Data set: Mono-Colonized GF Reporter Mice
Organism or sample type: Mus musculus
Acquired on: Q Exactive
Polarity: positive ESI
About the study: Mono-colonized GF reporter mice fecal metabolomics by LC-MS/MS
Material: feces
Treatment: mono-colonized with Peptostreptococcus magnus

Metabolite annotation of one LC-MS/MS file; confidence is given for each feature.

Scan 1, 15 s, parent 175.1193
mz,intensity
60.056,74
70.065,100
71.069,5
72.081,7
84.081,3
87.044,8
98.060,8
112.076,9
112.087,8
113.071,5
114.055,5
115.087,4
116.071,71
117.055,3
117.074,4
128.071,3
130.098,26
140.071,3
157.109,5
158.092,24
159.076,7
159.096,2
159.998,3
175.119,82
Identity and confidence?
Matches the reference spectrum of Arginine. Formula C6H14N4O2, ion [M+H]+, structure N=C(N)NCCCC(N)C(=O)O. Stereochemistry is not determined.
Annotated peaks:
- 70.065 C4H8N+
- 72.081 C4H10N+
- 112.087 C5H10N3+ (loss of CH5NO2)
- 113.071 C5H9N2O+ (loss of CH6N2O)
- 115.087 C5H11N2O+ (loss of CH4N2O)
- 116.071 C5H10NO2+ (loss of CH5N3)
- 130.098 C5H12N3O+ (loss of CH3NO)
- 157.109 C6H13N4O+ (loss of H2O)
- 158.092 C6H12N3O2+ (loss of NH3)
- 175.119 C6H15N4O2+ precursor

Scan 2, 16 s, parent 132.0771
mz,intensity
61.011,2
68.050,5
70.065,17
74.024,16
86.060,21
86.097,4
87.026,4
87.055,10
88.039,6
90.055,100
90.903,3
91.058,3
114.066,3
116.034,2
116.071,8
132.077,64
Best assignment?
Formula C4H9N3O2, ion [M+H]+. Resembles Creatine (CN(CC(=O)O)C(=N)N) but not peak for peak; possibly an isomer.
Annotated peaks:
- 87.055 C3H7N2O+ (loss of CH3NO)
- 90.055 C3H8NO2+ (loss of CH2N2)
- 114.066 C4H8N3O+ (loss of H2O)
- 132.077 C4H10N3O2+ precursor

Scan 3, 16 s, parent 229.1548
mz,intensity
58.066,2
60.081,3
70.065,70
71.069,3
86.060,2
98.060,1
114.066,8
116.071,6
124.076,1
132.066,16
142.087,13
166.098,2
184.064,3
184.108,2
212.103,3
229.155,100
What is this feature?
Composition C11H21N2O3+; not identified further. Estimated probability 0.99.
Possible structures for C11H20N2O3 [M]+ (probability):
- Tmap, CC(C(=O)N1CCCC1C(=O)[O-])[N+](C)(C)C (0.11)
- something else (0.89)
Annotated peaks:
- 70.065 C4H8N+
- 116.071 C5H10NO2+
- 132.066 C5H10NO3+ (loss of C6H11N)
- 142.087 C7H12NO2+ (loss of C4H9NO)
- 229.155 C11H21N2O3+ precursor

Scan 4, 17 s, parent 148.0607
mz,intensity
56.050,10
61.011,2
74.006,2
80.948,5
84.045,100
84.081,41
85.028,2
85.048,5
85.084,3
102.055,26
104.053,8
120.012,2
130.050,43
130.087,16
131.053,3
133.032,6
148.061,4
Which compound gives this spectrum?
Best structure, with high confidence: glutamic acid, NC(CCC(=O)O)C(=O)O (C5H9NO4, [M+H]+). Estimated probability 0.99.
Possible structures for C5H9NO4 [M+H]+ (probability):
- glutamic acid, NC(CCC(=O)O)C(=O)O (0.99)
- something else (0.01)
Annotated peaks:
- 56.050 C3H6N+ (loss of C2H4O4)
- 84.045 C4H6NO+ (loss of CH2O2 + H2O)
- 102.055 C4H8NO2+ (loss of CH2O2)
- 130.050 C5H8NO3+ (loss of H2O)
- 148.061 C5H10NO4+ precursor

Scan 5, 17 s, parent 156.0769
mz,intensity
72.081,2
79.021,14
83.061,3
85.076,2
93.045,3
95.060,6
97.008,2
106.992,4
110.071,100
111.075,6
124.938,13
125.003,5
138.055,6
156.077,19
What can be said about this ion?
Level 3: C6H9N3O2 | [M+H]+ | histidine or isomer | NC(Cc1cnc[nH]1)C(=O)O.
Annotated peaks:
- 83.061 C4H7N2+ (loss of C2H3NO2)
- 93.045 C5H5N2+ (loss of CH5NO2)
- 95.060 C5H7N2+ (loss of CH3NO2)
- 110.071 C5H8N3+ (loss of CH2O2)
- 156.077 C6H10N3O2+ precursor
